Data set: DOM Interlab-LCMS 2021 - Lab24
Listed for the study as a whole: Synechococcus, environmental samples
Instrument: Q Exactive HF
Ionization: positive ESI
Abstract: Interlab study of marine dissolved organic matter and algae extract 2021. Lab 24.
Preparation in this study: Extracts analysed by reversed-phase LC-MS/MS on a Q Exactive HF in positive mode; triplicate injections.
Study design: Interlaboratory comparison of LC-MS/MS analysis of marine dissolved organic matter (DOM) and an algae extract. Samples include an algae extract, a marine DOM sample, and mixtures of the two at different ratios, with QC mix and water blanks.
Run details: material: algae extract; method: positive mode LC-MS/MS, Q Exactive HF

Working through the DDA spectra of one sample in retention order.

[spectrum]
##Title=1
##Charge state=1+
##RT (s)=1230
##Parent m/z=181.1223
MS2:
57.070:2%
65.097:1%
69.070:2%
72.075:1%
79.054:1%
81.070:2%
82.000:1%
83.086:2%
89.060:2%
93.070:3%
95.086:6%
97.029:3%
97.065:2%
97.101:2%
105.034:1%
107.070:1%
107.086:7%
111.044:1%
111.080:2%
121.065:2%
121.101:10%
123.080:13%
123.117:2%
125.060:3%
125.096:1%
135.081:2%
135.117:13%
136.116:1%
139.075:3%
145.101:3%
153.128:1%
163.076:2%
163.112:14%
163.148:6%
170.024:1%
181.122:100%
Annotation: Ion formula C11H17O2+; adduct and structure open.
Candidates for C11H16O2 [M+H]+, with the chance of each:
  Dihydroactinidiolide, CC1(C)CCCC2(C)OC(=O)C=C12, p=0.09
  CC1=C(C)C2(C)CC(=O)OC2(C)C1, p=0.04
  something else, p=0.87
Peak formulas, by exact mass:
  m/z 57.070 C4H9+
  m/z 69.070 C5H9+
  m/z 79.054 C6H7+
  m/z 81.070 C6H9+
  m/z 83.086 C6H11+ loss of C5H6O2
  m/z 93.070 C7H9+ loss of C4H8O2
  m/z 95.086 C7H11+ loss of C4H6O2
  m/z 97.029 C5H5O2+ loss of C6H12
  m/z 97.065 C6H9O+ loss of C5H8O
  m/z 97.101 C7H13+ loss of C4H4O2
  m/z 107.086 C8H11+ loss of C3H6O2
  m/z 111.044 C6H7O2+ loss of C5H10
  m/z 111.080 C7H11O+ loss of C4H6O
  m/z 121.065 C8H9O+ loss of C3H8O
  m/z 123.080 C8H11O+ loss of C3H6O
  m/z 123.117 C9H15+ loss of C2H2O2
  m/z 125.060 C7H9O2+ loss of C4H8
  m/z 125.096 C8H13O+ loss of C3H4O
  m/z 135.081 C9H11O+ loss of C2H6O
  m/z 135.117 C10H15+ loss of CH2O2
  m/z 139.075 C8H11O2+ loss of C3H6
  m/z 145.101 C11H13+ loss of 2 H2O
  m/z 153.128 C10H17O+ loss of CO
  m/z 163.112 C11H15O+ loss of H2O
  m/z 181.122 precursor

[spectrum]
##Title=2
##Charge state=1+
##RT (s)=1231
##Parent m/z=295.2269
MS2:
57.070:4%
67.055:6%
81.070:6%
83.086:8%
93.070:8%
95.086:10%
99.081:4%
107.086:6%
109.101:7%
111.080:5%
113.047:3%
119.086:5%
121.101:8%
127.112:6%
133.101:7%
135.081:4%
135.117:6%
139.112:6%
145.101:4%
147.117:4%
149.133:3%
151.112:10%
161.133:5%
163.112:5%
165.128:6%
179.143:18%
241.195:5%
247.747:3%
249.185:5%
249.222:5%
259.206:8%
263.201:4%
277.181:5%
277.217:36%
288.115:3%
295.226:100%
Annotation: Ion formula C18H31O3+; adduct and structure open.
Peak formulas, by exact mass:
  m/z 57.070 C4H9+
  m/z 67.055 C5H7+
  m/z 81.070 C6H9+
  m/z 83.086 C6H11+
  m/z 93.070 C7H9+
  m/z 95.086 C7H11+
  m/z 99.081 C6H11O+
  m/z 107.086 C8H11+
  m/z 109.101 C8H13+
  m/z 111.080 C7H11O+
  m/z 119.086 C9H11+
  m/z 127.112 C8H15O+
  m/z 133.101 C10H13+
  m/z 135.081 C9H11O+
  m/z 135.117 C10H15+
  m/z 139.112 C9H15O+
  m/z 145.101 C11H13+
  m/z 147.117 C11H15+
  m/z 149.133 C11H17+
  m/z 151.112 C10H15O+
  m/z 161.133 C12H17+
  m/z 163.112 C11H15O+
  m/z 165.128 C11H17O+
  m/z 179.143 C12H19O+
  m/z 241.195 C18H25+ loss of 3 H2O
  m/z 249.185 C16H25O2+ loss of C2H6O
  m/z 249.222 C17H29O+ loss of CH2O2
  m/z 259.206 C18H27O+ loss of 2 H2O
  m/z 263.201 C17H27O2+ loss of CH4O
  m/z 277.217 C18H29O2+ loss of H2O
  m/z 295.226 precursor

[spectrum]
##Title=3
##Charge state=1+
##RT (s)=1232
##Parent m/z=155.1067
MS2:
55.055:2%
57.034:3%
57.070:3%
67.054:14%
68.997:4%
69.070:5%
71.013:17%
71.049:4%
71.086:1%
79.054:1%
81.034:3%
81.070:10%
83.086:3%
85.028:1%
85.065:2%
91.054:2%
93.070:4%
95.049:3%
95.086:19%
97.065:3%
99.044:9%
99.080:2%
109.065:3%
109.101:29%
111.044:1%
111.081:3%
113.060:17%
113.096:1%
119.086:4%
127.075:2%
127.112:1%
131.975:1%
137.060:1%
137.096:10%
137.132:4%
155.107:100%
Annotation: C9H15O2+; most likely C9H14O2 as [M+H]+. No structure assigned.
Candidates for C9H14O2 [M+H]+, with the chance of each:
  3-hydroxy-4-propan-2-ylcyclohex-2-en-1-one, CC(C)C1CCC(=O)C=C1O, p=0.07
  something else, p=0.93
Peak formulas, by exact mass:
  m/z 55.055 C4H7+
  m/z 57.034 C3H5O+ loss of C6H10O
  m/z 57.070 C4H9+ loss of C5H6O2
  m/z 67.054 C5H7+ loss of C4H8O2
  m/z 68.997 C3HO2+ loss of C6H14
  m/z 69.070 C5H9+ loss of C4H6O2
  m/z 71.013 C3H3O2+ loss of C6H12
  m/z 71.049 C4H7O+ loss of C5H8O
  m/z 71.086 C5H11+ loss of C4H4O2
  m/z 79.054 C6H7+ loss of C3H8O2
  m/z 81.034 C5H5O+ loss of C4H10O
  m/z 81.070 C6H9+ loss of C3H6O2
  m/z 83.086 C6H11+ loss of C3H4O2
  m/z 85.065 C5H9O+ loss of C4H6O
  m/z 91.054 C7H7+ loss of C2H8O2
  m/z 93.070 C7H9+ loss of C2H6O2
  m/z 95.049 C6H7O+ loss of C3H8O
  m/z 95.086 C7H11+ loss of C2H4O2
  m/z 97.065 C6H9O+ loss of C3H6O
  m/z 99.044 C5H7O2+ loss of C4H8
  m/z 99.080 C6H11O+ loss of C3H4O
  m/z 109.065 C7H9O+ loss of C2H6O
  m/z 109.101 C8H13+ loss of CH2O2
  m/z 111.044 C6H7O2+ loss of C3H8
  m/z 111.081 C7H11O+ loss of C2H4O
  m/z 113.060 C6H9O2+ loss of C3H6
  m/z 113.096 C7H13O+ loss of C2H2O
  m/z 119.086 C9H11+ loss of 2 H2O
  m/z 127.075 C7H11O2+ loss of C2H4
  m/z 137.096 C9H13O+ loss of H2O
  m/z 155.107 precursor

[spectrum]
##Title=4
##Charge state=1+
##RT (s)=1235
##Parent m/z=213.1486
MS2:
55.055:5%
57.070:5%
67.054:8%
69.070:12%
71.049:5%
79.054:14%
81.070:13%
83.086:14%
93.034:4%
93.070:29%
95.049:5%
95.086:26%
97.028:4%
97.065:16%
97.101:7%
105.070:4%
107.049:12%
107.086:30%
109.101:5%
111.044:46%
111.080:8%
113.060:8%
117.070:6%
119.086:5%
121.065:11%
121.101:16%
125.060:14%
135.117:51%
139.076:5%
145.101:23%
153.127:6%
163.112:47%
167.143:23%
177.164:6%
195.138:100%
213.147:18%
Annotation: Ion formula C12H21O3+; adduct and structure open.
Peak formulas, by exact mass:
  m/z 55.055 C4H7+
  m/z 57.070 C4H9+
  m/z 67.054 C5H7+
  m/z 69.070 C5H9+
  m/z 71.049 C4H7O+
  m/z 79.054 C6H7+
  m/z 81.070 C6H9+
  m/z 83.086 C6H11+
  m/z 93.034 C6H5O+
  m/z 93.070 C7H9+
  m/z 95.049 C6H7O+
  m/z 95.086 C7H11+
  m/z 97.028 C5H5O2+
  m/z 97.065 C6H9O+
  m/z 97.101 C7H13+
  m/z 105.070 C8H9+
  m/z 107.049 C7H7O+
  m/z 107.086 C8H11+
  m/z 109.101 C8H13+
  m/z 111.044 C6H7O2+
  m/z 111.080 C7H11O+
  m/z 113.060 C6H9O2+
  m/z 117.070 C9H9+ loss of C3H12O3
  m/z 119.086 C9H11+ loss of C3H10O3
  m/z 125.060 C7H9O2+ loss of C5H12O
  m/z 135.117 C10H15+ loss of C2H6O3
  m/z 139.076 C8H11O2+ loss of C4H10O
  m/z 145.101 C11H13+ loss of CH8O3
  m/z 153.127 C10H17O+ loss of C2H4O2
  m/z 163.112 C11H15O+ loss of CH6O2
  m/z 167.143 C11H19O+ loss of CH2O2
  m/z 195.138 C12H19O2+ loss of H2O
  m/z 213.147 precursor

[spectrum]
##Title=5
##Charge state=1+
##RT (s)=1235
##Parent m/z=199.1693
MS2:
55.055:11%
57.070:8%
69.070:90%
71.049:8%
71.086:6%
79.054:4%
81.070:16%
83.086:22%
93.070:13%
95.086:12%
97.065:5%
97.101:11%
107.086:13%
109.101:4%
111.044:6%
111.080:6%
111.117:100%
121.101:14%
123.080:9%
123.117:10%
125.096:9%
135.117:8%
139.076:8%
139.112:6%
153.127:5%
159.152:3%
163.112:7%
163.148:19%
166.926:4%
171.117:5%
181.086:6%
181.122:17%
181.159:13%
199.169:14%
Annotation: Ion formula C12H23O2+; adduct and structure open.
Peak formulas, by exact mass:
  m/z 55.055 C4H7+
  m/z 57.070 C4H9+
  m/z 69.070 C5H9+
  m/z 71.049 C4H7O+
  m/z 71.086 C5H11+
  m/z 79.054 C6H7+
  m/z 81.070 C6H9+
  m/z 83.086 C6H11+
  m/z 93.070 C7H9+
  m/z 95.086 C7H11+
  m/z 97.065 C6H9O+
  m/z 97.101 C7H13+
  m/z 107.086 C8H11+ loss of C4H12O2
  m/z 109.101 C8H13+ loss of C4H10O2
  m/z 111.080 C7H11O+ loss of C5H12O
  m/z 111.117 C8H15+ loss of C4H8O2
  m/z 123.117 C9H15+ loss of C3H8O2
  m/z 125.096 C8H13O+ loss of C4H10O
  m/z 135.117 C10H15+ loss of C2H8O2
  m/z 139.112 C9H15O+ loss of C3H8O
  m/z 153.127 C10H17O+ loss of C2H6O
  m/z 163.148 C12H19+ loss of 2 H2O
  m/z 181.159 C12H21O+ loss of H2O
  m/z 199.169 precursor

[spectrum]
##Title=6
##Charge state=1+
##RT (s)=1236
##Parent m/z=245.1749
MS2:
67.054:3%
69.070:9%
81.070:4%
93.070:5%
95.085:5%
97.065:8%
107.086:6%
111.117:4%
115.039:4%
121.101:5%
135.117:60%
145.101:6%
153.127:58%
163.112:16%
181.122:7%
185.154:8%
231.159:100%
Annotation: C13H25O4+; most likely C13H24O4 as [M+H]+. No structure assigned. Likely class: Fatty Acyls.
Candidates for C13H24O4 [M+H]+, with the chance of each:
  Dimethyl undecanedioate, COC(=O)CCCCCCCCCC(=O)OC, p=0.14
  12-methoxy-12-oxododecanoic acid, COC(=O)CCCCCCCCCCC(=O)O, p=0.04
  something else, p=0.82
Peak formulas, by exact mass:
  m/z 69.070 C5H9+
  m/z 81.070 C6H9+
  m/z 93.070 C7H9+
  m/z 95.085 C7H11+
  m/z 97.065 C6H9O+
  m/z 107.086 C8H11+
  m/z 115.039 C5H7O3+
  m/z 135.117 C10H15+
  m/z 145.101 C11H13+
  m/z 153.127 C10H17O+ loss of C3H8O3
  m/z 163.112 C11H15O+ loss of C2H10O3
  m/z 181.122 C11H17O2+ loss of C2H8O2
  m/z 185.154 C11H21O2+ loss of C2H4O2
  m/z 231.159 C12H23O4+ loss of CH2

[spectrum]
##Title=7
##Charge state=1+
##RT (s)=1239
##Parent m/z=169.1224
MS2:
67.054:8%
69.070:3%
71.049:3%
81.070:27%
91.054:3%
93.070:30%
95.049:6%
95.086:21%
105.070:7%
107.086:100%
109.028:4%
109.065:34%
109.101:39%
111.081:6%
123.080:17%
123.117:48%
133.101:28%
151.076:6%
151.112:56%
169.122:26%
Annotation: C10H17O2+; most likely C10H16O2 as [M+H]+. No structure assigned.
Peak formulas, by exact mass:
  m/z 67.054 C5H7+
  m/z 81.070 C6H9+ loss of C4H8O2
  m/z 93.070 C7H9+ loss of C3H8O2
  m/z 95.049 C6H7O+ loss of C4H10O
  m/z 95.086 C7H11+ loss of C3H6O2
  m/z 105.070 C8H9+ loss of C2H8O2
  m/z 107.086 C8H11+ loss of C2H6O2
  m/z 109.065 C7H9O+ loss of C3H8O
  m/z 109.101 C8H13+ loss of C2H4O2
  m/z 111.081 C7H11O+ loss of C3H6O
  m/z 123.080 C8H11O+ loss of C2H6O
  m/z 123.117 C9H15+ loss of CH2O2
  m/z 133.101 C10H13+ loss of 2 H2O
  m/z 151.112 C10H15O+ loss of H2O
  m/z 169.122 precursor

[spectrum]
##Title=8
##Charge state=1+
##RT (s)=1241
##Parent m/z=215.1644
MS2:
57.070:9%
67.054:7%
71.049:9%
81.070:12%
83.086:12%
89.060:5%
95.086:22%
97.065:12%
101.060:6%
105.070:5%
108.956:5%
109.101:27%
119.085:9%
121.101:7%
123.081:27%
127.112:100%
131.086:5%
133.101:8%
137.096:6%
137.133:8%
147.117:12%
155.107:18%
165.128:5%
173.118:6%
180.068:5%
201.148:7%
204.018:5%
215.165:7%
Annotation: C12H23O3+; most likely C12H22O3 as [M+H]+. No structure assigned.
Peak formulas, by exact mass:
  m/z 57.070 C4H9+
  m/z 67.054 C5H7+
  m/z 71.049 C4H7O+
  m/z 81.070 C6H9+
  m/z 83.086 C6H11+
  m/z 95.086 C7H11+
  m/z 97.065 C6H9O+
  m/z 101.060 C5H9O2+
  m/z 105.070 C8H9+
  m/z 109.101 C8H13+
  m/z 119.085 C9H11+ loss of C3H12O3
  m/z 127.112 C8H15O+ loss of C4H8O2
  m/z 131.086 C10H11+ loss of C2H12O3
  m/z 133.101 C10H13+ loss of C2H10O3
  m/z 137.096 C9H13O+ loss of C3H10O2
  m/z 137.133 C10H17+ loss of C2H6O3
  m/z 147.117 C11H15+ loss of CH8O3
  m/z 155.107 C9H15O2+ loss of C3H8O
  m/z 165.128 C11H17O+ loss of CH6O2
  m/z 173.118 C9H17O3+ loss of C3H6
  m/z 201.148 C11H21O3+ loss of CH2
  m/z 215.165 precursor

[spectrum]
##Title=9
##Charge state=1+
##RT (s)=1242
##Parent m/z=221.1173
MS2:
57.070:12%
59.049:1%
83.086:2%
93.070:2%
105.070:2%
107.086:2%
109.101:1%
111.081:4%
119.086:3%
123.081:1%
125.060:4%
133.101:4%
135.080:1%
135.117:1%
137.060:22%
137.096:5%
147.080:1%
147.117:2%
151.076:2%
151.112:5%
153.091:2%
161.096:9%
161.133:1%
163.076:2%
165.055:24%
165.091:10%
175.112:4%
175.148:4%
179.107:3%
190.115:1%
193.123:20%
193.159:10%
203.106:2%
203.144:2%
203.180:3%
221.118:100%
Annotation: Ion formula C13H17O3+; adduct and structure open.
Peak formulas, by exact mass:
  m/z 57.070 C4H9+
  m/z 59.049 C3H7O+
  m/z 83.086 C6H11+
  m/z 93.070 C7H9+
  m/z 105.070 C8H9+
  m/z 107.086 C8H11+
  m/z 109.101 C8H13+
  m/z 111.081 C7H11O+
  m/z 119.086 C9H11+
  m/z 123.081 C8H11O+ loss of C5H6O2
  m/z 125.060 C7H9O2+ loss of C6H8O
  m/z 133.101 C10H13+ loss of C3H4O3
  m/z 135.080 C9H11O+ loss of C4H6O2
  m/z 135.117 C10H15+ loss of C3H2O3
  m/z 137.060 C8H9O2+ loss of C5H8O
  m/z 137.096 C9H13O+ loss of C4H4O2
  m/z 147.080 C10H11O+ loss of C3H6O2
  m/z 147.117 C11H15+ loss of C2H2O3
  m/z 151.076 C9H11O2+ loss of C4H6O
  m/z 151.112 C10H15O+ loss of C3H2O2
  m/z 153.091 C9H13O2+ loss of C4H4O
  m/z 161.096 C11H13O+ loss of C2H4O2
  m/z 163.076 C10H11O2+ loss of C3H6O
  m/z 165.055 C9H9O3+ loss of C4H8
  m/z 165.091 C10H13O2+ loss of C3H4O
  m/z 175.112 C12H15O+ loss of CH2O2
  m/z 179.107 C11H15O2+ loss of C2H2O
  m/z 193.123 C12H17O2+ loss of CO
  m/z 203.106 C13H15O2+ loss of H2O
  m/z 221.118 precursor

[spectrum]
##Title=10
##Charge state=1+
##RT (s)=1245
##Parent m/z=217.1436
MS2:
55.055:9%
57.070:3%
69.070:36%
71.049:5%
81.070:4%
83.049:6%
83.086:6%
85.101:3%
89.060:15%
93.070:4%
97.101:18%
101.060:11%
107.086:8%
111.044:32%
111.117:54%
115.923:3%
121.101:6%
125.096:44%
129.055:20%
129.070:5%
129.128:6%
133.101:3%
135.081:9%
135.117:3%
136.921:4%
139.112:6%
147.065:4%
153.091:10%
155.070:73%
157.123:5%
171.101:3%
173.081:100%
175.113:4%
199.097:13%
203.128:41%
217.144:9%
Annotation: C11H21O4+; most likely C11H20O4 as [M+H]+. No structure assigned.
Peak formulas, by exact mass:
  m/z 55.055 C4H7+
  m/z 69.070 C5H9+
  m/z 71.049 C4H7O+
  m/z 83.049 C5H7O+
  m/z 83.086 C6H11+
  m/z 89.060 C4H9O2+
  m/z 93.070 C7H9+
  m/z 97.101 C7H13+
  m/z 101.060 C5H9O2+
  m/z 107.086 C8H11+
  m/z 111.044 C6H7O2+
  m/z 111.117 C8H15+
  m/z 125.096 C8H13O+ loss of C3H8O3
  m/z 129.055 C6H9O3+ loss of C5H12O
  m/z 129.070 C10H9+ loss of CH12O4
  m/z 129.128 C8H17O+ loss of C3H4O3
  m/z 135.081 C9H11O+ loss of C2H10O3
  m/z 139.112 C9H15O+ loss of C2H6O3
  m/z 147.065 C6H11O4+ loss of C5H10
  m/z 153.091 C9H13O2+ loss of C2H8O2
  m/z 155.070 C8H11O3+ loss of C3H10O
  m/z 157.123 C9H17O2+ loss of C2H4O2
  m/z 173.081 C8H13O4+ loss of C3H8
  m/z 203.128 C10H19O4+ loss of CH2
  m/z 217.144 precursor

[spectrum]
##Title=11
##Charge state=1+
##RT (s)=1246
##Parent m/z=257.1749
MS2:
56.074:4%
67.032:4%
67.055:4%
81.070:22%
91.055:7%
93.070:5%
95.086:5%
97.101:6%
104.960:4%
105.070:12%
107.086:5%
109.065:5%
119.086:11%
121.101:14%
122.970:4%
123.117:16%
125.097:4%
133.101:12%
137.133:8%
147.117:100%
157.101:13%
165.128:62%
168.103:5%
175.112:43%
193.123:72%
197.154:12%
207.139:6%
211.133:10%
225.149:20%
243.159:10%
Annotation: C14H25O4+; most likely C14H24O4 as [M+H]+. No structure assigned. Likely class: Fatty Acyls.
Candidates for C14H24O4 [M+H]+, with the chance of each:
  dimethyl (E)-dodec-2-enedioate, COC(=O)C=CCCCCCCCCC(=O)OC, p=0.17
  dimethyl (E)-5,6-dimethyldec-5-enedioate, COC(=O)CCCC(C)=C(C)CCCC(=O)OC, p=0.05
  dimethyl 6-methylideneundecanedioate, C=C(CCCCC(=O)OC)CCCCC(=O)OC, p=0.03
  something else, p=0.75
Peak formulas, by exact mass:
  m/z 67.055 C5H7+
  m/z 81.070 C6H9+
  m/z 91.055 C7H7+
  m/z 93.070 C7H9+
  m/z 95.086 C7H11+
  m/z 97.101 C7H13+
  m/z 105.070 C8H9+
  m/z 107.086 C8H11+
  m/z 109.065 C7H9O+
  m/z 119.086 C9H11+
  m/z 123.117 C9H15+
  m/z 133.101 C10H13+
  m/z 137.133 C10H17+
  m/z 147.117 C11H15+
  m/z 157.101 C12H13+
  m/z 165.128 C11H17O+ loss of C3H8O3
  m/z 175.112 C12H15O+ loss of C2H10O3
  m/z 193.123 C12H17O2+ loss of C2H8O2
  m/z 197.154 C12H21O2+ loss of C2H4O2
  m/z 207.139 C13H19O2+ loss of CH6O2
  m/z 211.133 C12H19O3+ loss of C2H6O
  m/z 225.149 C13H21O3+ loss of CH4O
  m/z 243.159 C13H23O4+ loss of CH2

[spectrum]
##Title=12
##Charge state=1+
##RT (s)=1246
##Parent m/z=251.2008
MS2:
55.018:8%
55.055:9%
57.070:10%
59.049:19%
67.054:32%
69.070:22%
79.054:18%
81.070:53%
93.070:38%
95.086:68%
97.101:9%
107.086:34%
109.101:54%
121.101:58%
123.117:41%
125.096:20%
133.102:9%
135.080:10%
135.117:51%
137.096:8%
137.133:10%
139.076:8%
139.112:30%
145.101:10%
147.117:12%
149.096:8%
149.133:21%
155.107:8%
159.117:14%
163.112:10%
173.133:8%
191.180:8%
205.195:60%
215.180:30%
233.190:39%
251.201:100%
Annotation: Ion formula C16H27O2+; adduct and structure open. Likely class: Fatty Acyls.
Peak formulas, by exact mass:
  m/z 55.018 C3H3O+
  m/z 55.055 C4H7+
  m/z 57.070 C4H9+
  m/z 59.049 C3H7O+
  m/z 67.054 C5H7+
  m/z 69.070 C5H9+
  m/z 79.054 C6H7+
  m/z 81.070 C6H9+
  m/z 93.070 C7H9+
  m/z 95.086 C7H11+
  m/z 97.101 C7H13+
  m/z 107.086 C8H11+
  m/z 109.101 C8H13+
  m/z 123.117 C9H15+
  m/z 125.096 C8H13O+
  m/z 133.102 C10H13+
  m/z 135.080 C9H11O+
  m/z 135.117 C10H15+
  m/z 137.096 C9H13O+
  m/z 137.133 C10H17+
  m/z 139.076 C8H11O2+
  m/z 139.112 C9H15O+
  m/z 147.117 C11H15+
  m/z 149.096 C10H13O+
  m/z 149.133 C11H17+
  m/z 155.107 C9H15O2+ loss of C7H12
  m/z 163.112 C11H15O+ loss of C5H12O
  m/z 173.133 C13H17+ loss of C3H10O2
  m/z 191.180 C14H23+ loss of C2H4O2
  m/z 205.195 C15H25+ loss of CH2O2
  m/z 215.180 C16H23+ loss of 2 H2O
  m/z 233.190 C16H25O+ loss of H2O
  m/z 251.201 precursor

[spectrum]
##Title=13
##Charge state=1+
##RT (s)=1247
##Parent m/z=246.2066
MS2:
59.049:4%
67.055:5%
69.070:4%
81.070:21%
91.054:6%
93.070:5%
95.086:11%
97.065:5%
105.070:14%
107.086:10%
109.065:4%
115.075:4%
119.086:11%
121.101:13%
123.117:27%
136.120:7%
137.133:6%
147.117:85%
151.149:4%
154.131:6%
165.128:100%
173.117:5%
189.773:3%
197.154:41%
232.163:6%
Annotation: C13H28NO3+; most likely C13H24O3 as [M+NH4]+. No structure assigned.
Candidates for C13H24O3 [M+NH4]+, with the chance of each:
  methyl (E)-11-methoxyundec-9-enoate, COCC=CCCCCCCCC(=O)OC, p=0.10
  something else, p=0.90
Peak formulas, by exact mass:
  m/z 67.055 C5H7+
  m/z 69.070 C5H9+
  m/z 81.070 C6H9+
  m/z 91.054 C7H7+
  m/z 93.070 C7H9+
  m/z 95.086 C7H11+
  m/z 97.065 C6H9O+
  m/z 105.070 C8H9+
  m/z 107.086 C8H11+
  m/z 109.065 C7H9O+
  m/z 115.075 C6H11O2+
  m/z 119.086 C9H11+
  m/z 123.117 C9H15+
  m/z 137.133 C10H17+
  m/z 147.117 C11H15+ loss of C2H13NO3
  m/z 151.149 C11H19+ loss of C2H9NO3
  m/z 165.128 C11H17O+ loss of C2H11NO2
  m/z 173.117 C9H17O3+ loss of C4H11N
  m/z 197.154 C12H21O2+ loss of CH7NO

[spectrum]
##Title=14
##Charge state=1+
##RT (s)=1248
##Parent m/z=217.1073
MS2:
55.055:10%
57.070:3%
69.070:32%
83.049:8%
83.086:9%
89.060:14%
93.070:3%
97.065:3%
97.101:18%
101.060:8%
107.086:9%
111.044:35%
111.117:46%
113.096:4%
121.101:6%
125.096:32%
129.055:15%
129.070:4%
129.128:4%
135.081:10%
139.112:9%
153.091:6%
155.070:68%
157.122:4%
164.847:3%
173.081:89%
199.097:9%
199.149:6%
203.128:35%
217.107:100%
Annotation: Ion formula C10H17O5+; adduct and structure open.
Peak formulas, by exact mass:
  m/z 55.055 C4H7+
  m/z 69.070 C5H9+
  m/z 83.049 C5H7O+
  m/z 83.086 C6H11+
  m/z 89.060 C4H9O2+
  m/z 97.101 C7H13+
  m/z 101.060 C5H9O2+
  m/z 107.086 C8H11+
  m/z 111.044 C6H7O2+
  m/z 111.117 C8H15+
  m/z 113.096 C7H13O+
  m/z 125.096 C8H13O+ loss of C2H4O4
  m/z 129.055 C6H9O3+ loss of C4H8O2
  m/z 129.128 C8H17O+ loss of C2O4
  m/z 135.081 C9H11O+ loss of CH6O4
  m/z 139.112 C9H15O+ loss of CH2O4
  m/z 153.091 C9H13O2+ loss of CH2O2 + H2O
  m/z 155.070 C8H11O3+ loss of C2H6O2
  m/z 173.081 C8H13O4+ loss of C2H4O
  m/z 199.097 C10H15O4+ loss of H2O
  m/z 217.107 precursor

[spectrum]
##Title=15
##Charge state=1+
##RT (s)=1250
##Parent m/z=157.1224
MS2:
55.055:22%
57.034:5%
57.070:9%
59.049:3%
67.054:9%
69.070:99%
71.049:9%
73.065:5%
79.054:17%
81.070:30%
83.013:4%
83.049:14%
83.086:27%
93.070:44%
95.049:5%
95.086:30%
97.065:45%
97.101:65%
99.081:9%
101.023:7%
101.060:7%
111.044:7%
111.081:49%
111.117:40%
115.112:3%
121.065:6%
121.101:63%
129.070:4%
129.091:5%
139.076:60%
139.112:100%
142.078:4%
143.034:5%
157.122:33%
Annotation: C9H17O2+; most likely C9H16O2 as [M+H]+. No structure assigned.
Candidates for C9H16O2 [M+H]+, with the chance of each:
  Delta-nonalactone, CCCCC1CCCC(=O)O1, p=0.11
  Hept-trans-2-en-1-yl acetate, CCCCC=CCOC(C)=O, p=0.07
  Allyl hexanoate, C=CCOC(=O)CCCCC, p=0.07
  hex-2-en-1-yl propanoate, CCCC=CCOC(=O)CC, p=0.04
  something else, p=0.71
Peak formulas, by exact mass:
  m/z 55.055 C4H7+
  m/z 57.034 C3H5O+
  m/z 57.070 C4H9+
  m/z 67.054 C5H7+ loss of C4H10O2
  m/z 69.070 C5H9+ loss of C4H8O2
  m/z 71.049 C4H7O+ loss of C5H10O
  m/z 73.065 C4H9O+ loss of C5H8O
  m/z 79.054 C6H7+ loss of C3H10O2
  m/z 81.070 C6H9+ loss of C3H8O2
  m/z 83.049 C5H7O+ loss of C4H10O
  m/z 83.086 C6H11+ loss of C3H6O2
  m/z 93.070 C7H9+ loss of C2H8O2
  m/z 95.049 C6H7O+ loss of C3H10O
  m/z 95.086 C7H11+ loss of C2H6O2
  m/z 97.065 C6H9O+ loss of C3H8O
  m/z 97.101 C7H13+ loss of C2H4O2
  m/z 99.081 C6H11O+ loss of C3H6O
  m/z 101.060 C5H9O2+ loss of C4H8
  m/z 111.081 C7H11O+ loss of C2H6O
  m/z 111.117 C8H15+ loss of CH2O2
  m/z 129.091 C7H13O2+ loss of C2H4
  m/z 139.112 C9H15O+ loss of H2O
  m/z 157.122 precursor

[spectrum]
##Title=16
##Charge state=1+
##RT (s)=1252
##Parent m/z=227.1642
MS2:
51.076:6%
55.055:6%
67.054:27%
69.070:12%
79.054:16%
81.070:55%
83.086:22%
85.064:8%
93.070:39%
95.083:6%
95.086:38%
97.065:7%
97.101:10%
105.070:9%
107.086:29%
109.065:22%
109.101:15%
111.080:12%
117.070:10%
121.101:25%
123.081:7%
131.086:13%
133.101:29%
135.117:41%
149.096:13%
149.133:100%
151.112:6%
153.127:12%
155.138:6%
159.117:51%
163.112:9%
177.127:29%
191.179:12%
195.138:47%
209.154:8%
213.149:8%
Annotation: C13H23O3+; most likely C13H22O3 as [M+H]+. No structure assigned.
Peak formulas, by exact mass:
  m/z 55.055 C4H7+
  m/z 67.054 C5H7+
  m/z 69.070 C5H9+
  m/z 79.054 C6H7+
  m/z 81.070 C6H9+
  m/z 83.086 C6H11+
  m/z 85.064 C5H9O+
  m/z 93.070 C7H9+
  m/z 95.086 C7H11+
  m/z 97.065 C6H9O+
  m/z 97.101 C7H13+
  m/z 105.070 C8H9+
  m/z 107.086 C8H11+
  m/z 109.065 C7H9O+
  m/z 109.101 C8H13+
  m/z 111.080 C7H11O+
  m/z 117.070 C9H9+
  m/z 123.081 C8H11O+
  m/z 131.086 C10H11+ loss of C3H12O3
  m/z 133.101 C10H13+ loss of C3H10O3
  m/z 135.117 C10H15+ loss of C3H8O3
  m/z 149.096 C10H13O+ loss of C3H10O2
  m/z 149.133 C11H17+ loss of C2H6O3
  m/z 151.112 C10H15O+ loss of C3H8O2
  m/z 153.127 C10H17O+ loss of C3H6O2
  m/z 159.117 C12H15+ loss of CH8O3
  m/z 163.112 C11H15O+ loss of C2H8O2
  m/z 177.127 C12H17O+ loss of CH6O2
  m/z 195.138 C12H19O2+ loss of CH4O
  m/z 209.154 C13H21O2+ loss of H2O
  m/z 213.149 C12H21O3+ loss of CH2

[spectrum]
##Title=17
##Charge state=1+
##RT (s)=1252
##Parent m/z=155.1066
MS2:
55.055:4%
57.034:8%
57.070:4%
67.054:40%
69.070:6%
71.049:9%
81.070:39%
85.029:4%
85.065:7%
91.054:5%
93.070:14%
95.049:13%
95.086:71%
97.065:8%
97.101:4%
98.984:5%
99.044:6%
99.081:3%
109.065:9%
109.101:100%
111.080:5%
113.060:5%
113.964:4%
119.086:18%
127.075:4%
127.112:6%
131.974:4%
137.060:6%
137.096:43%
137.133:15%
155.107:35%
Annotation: C9H15O2+; most likely C9H14O2 as [M+H]+. No structure assigned.
Candidates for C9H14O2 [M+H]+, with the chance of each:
  5-pent-1-enyloxolan-2-one, CCCC=CC1CCC(=O)O1, p=0.18
  something else, p=0.82
Peak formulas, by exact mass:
  m/z 55.055 C4H7+
  m/z 57.034 C3H5O+ loss of C6H10O
  m/z 67.054 C5H7+ loss of C4H8O2
  m/z 69.070 C5H9+ loss of C4H6O2
  m/z 71.049 C4H7O+ loss of C5H8O
  m/z 81.070 C6H9+ loss of C3H6O2
  m/z 85.029 C4H5O2+ loss of C5H10
  m/z 85.065 C5H9O+ loss of C4H6O
  m/z 91.054 C7H7+ loss of C2H8O2
  m/z 93.070 C7H9+ loss of C2H6O2
  m/z 95.049 C6H7O+ loss of C3H8O
  m/z 95.086 C7H11+ loss of C2H4O2
  m/z 97.065 C6H9O+ loss of C3H6O
  m/z 97.101 C7H13+ loss of C2H2O2
  m/z 99.044 C5H7O2+ loss of C4H8
  m/z 109.065 C7H9O+ loss of C2H6O
  m/z 109.101 C8H13+ loss of CH2O2
  m/z 111.080 C7H11O+ loss of C2H4O
  m/z 113.060 C6H9O2+ loss of C3H6
  m/z 119.086 C9H11+ loss of 2 H2O
  m/z 127.112 C8H15O+ loss of CO
  m/z 137.096 C9H13O+ loss of H2O
  m/z 155.107 precursor

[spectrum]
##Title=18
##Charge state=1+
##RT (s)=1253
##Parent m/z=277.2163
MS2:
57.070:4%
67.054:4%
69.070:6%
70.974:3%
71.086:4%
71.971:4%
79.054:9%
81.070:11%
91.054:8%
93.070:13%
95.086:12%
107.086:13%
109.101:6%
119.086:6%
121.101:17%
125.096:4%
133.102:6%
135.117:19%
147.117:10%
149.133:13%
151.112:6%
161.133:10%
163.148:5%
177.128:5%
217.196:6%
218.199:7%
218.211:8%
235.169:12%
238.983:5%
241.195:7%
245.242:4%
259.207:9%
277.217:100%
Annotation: Ion formula C18H29O2+; adduct and structure open. Likely class: Fatty Acyls.
Peak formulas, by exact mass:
  m/z 57.070 C4H9+
  m/z 67.054 C5H7+
  m/z 69.070 C5H9+
  m/z 71.086 C5H11+
  m/z 79.054 C6H7+
  m/z 81.070 C6H9+
  m/z 91.054 C7H7+
  m/z 93.070 C7H9+
  m/z 95.086 C7H11+
  m/z 107.086 C8H11+
  m/z 109.101 C8H13+
  m/z 119.086 C9H11+
  m/z 125.096 C8H13O+
  m/z 133.102 C10H13+
  m/z 135.117 C10H15+
  m/z 147.117 C11H15+
  m/z 149.133 C11H17+
  m/z 151.112 C10H15O+
  m/z 161.133 C12H17+
  m/z 163.148 C12H19+
  m/z 177.128 C12H17O+
  m/z 217.196 C16H25+ loss of C2H4O2
  m/z 235.169 C15H23O2+ loss of C3H6
  m/z 241.195 C18H25+ loss of 2 H2O
  m/z 259.207 C18H27O+ loss of H2O
  m/z 277.217 precursor
